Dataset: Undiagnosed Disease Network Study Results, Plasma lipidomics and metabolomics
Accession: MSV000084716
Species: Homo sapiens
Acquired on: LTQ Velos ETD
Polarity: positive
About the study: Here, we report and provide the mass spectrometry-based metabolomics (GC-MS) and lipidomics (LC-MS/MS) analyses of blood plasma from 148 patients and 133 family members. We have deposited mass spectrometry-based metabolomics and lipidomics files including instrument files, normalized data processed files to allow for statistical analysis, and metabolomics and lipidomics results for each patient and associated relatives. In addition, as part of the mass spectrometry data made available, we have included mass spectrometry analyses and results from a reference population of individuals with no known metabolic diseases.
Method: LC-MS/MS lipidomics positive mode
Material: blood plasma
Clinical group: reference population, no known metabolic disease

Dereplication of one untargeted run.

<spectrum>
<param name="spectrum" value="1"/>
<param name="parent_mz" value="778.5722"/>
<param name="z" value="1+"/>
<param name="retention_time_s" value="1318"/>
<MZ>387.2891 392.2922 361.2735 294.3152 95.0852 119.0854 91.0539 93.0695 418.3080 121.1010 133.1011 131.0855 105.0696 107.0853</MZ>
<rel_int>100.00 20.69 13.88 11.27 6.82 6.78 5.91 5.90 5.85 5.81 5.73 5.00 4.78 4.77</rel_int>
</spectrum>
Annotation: Composition C45H81NO7P+; not identified further. Class: Glycerophospholipids. (p = 1.00).
Fragment ions: 91.0539: C7H7+; 93.0695: C7H9+; 95.0852: C7H11+; 105.0696: C8H9+; 107.0853: C8H11+; 119.0854: C9H11+; 121.1010: C9H13+; 131.0855: C10H11+; 133.1011: C10H13+; 294.3152: C20H40N+; 361.2735: C23H37O3+; 387.2891: C25H39O3+; 392.2922: C20H43NO4P+

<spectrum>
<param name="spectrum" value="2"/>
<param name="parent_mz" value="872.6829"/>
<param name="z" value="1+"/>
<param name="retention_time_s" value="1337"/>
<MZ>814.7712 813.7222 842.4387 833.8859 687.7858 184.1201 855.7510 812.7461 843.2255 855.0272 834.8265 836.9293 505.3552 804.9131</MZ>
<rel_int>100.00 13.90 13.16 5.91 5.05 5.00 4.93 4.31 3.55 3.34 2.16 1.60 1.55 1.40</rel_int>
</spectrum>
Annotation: Not annotated.

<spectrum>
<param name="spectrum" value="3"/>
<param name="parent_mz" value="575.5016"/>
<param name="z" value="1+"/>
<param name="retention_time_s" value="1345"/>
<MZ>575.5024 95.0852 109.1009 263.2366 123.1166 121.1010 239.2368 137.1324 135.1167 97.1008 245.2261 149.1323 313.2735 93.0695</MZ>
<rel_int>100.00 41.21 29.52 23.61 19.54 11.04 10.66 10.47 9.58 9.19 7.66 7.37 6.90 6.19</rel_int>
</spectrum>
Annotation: Composition C37H67O4+; not identified further. Class: Glycerolipids. (p = 0.99).
Fragment ions: 93.0695: C7H9+; 95.0852: C7H11+; 97.1008: C7H13+; 109.1009: C8H13+; 121.1010: C9H13+; 123.1166: C9H15+; 135.1167: C10H15+; 137.1324: C10H17+; 149.1323: C11H17+; 239.2368: C16H31O+; 245.2261: C18H29+; 263.2366: C18H31O+; 313.2735: C19H37O3+; 575.5024: C37H67O4+ precursor

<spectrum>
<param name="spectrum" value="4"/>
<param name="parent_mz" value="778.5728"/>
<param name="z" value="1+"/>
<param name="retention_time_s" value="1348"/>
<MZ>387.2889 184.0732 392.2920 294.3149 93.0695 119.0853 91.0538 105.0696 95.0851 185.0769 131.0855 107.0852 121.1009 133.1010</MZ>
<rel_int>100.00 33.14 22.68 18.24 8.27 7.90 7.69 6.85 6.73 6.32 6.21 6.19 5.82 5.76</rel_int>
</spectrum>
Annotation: Composition C45H81NO7P+; not identified further. Class: Glycerophospholipids. (p = 1.00).
Fragment ions: 91.0538: C7H7+; 93.0695: C7H9+; 95.0851: C7H11+; 105.0696: C8H9+; 107.0852: C8H11+; 119.0853: C9H11+; 121.1009: C9H13+; 131.0855: C10H11+; 133.1010: C10H13+; 184.0732: C5H15NO4P+; 294.3149: C20H40N+; 387.2889: C25H39O3+; 392.2920: C20H43NO4P+

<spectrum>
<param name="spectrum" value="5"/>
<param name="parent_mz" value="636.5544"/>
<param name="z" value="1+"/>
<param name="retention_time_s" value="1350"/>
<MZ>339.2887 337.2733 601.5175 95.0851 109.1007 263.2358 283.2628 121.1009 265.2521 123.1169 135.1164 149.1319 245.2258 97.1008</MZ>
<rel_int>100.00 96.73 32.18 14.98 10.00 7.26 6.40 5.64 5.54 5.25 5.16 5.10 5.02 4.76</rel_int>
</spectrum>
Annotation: diacylglycerol; DG 18:1_18:2; C39H70O5; [M+NH4]+.
Fragment ions: 95.0851: C7H11+; 97.1008: C7H13+; 109.1007: C8H13+; 121.1009: C9H13+; 123.1169: C9H15+; 135.1164: C10H15+; 149.1319: C11H17+; 245.2258: C18H29+; 263.2358: C18H31O+; 265.2521: C18H33O+; 283.2628: C18H35O2+; 337.2733: C21H37O3+; 339.2887: C21H39O3+; 601.5175: C39H69O4+ loss of H2O + NH3

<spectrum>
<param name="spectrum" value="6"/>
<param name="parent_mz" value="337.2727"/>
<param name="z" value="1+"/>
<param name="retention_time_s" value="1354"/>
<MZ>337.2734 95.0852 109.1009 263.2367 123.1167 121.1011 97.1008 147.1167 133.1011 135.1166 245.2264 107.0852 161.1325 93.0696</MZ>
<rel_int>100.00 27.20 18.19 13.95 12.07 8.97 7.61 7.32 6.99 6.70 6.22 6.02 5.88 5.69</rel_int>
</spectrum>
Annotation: Composition C21H37O3+; not identified further. (p = 1.00).
Fragment ions: 93.0696: C7H9+; 95.0852: C7H11+; 97.1008: C7H13+; 107.0852: C8H11+; 109.1009: C8H13+; 121.1011: C9H13+; 123.1167: C9H15+; 133.1011: C10H13+; 135.1166: C10H15+; 147.1167: C11H15+; 161.1325: C12H17+; 245.2264: C18H29+ loss of C3H8O3; 263.2367: C18H31O+ loss of C3H6O2; 337.2734: C21H37O3+ precursor

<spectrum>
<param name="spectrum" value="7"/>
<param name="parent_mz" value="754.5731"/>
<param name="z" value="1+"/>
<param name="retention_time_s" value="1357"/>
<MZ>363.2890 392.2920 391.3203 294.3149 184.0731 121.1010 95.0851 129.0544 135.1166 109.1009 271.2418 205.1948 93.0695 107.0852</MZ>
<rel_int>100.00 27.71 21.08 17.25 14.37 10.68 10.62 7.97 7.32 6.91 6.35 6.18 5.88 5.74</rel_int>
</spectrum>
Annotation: Composition C43H81NO7P+; not identified further. Class: Glycerophospholipids. (p = 1.00).
Fragment ions: 93.0695: C7H9+; 95.0851: C7H11+; 107.0852: C8H11+; 109.1009: C8H13+; 121.1010: C9H13+; 129.0544: C6H9O3+; 135.1166: C10H15+; 184.0731: C5H15NO4P+; 205.1948: C15H25+; 271.2418: C20H31+; 294.3149: C20H40N+; 363.2890: C23H39O3+; 391.3203: C25H43O3+; 392.2920: C20H43NO4P+

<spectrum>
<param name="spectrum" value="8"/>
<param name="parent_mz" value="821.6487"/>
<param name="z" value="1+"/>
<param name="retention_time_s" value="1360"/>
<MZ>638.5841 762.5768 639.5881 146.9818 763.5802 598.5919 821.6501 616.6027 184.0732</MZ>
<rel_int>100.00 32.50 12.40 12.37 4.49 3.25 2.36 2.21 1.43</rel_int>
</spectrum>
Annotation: Likely formula C46H91N2O6P ([M+Na]+, ion C46H91N2NaO6P+). Class: Sphingolipids. (p = 0.99).
Fragment ions: 146.9818: C2H5NaO4P+; 762.5768: C43H82NNaO6P+ loss of C3H9N; 821.6501: C46H91N2NaO6P+ precursor
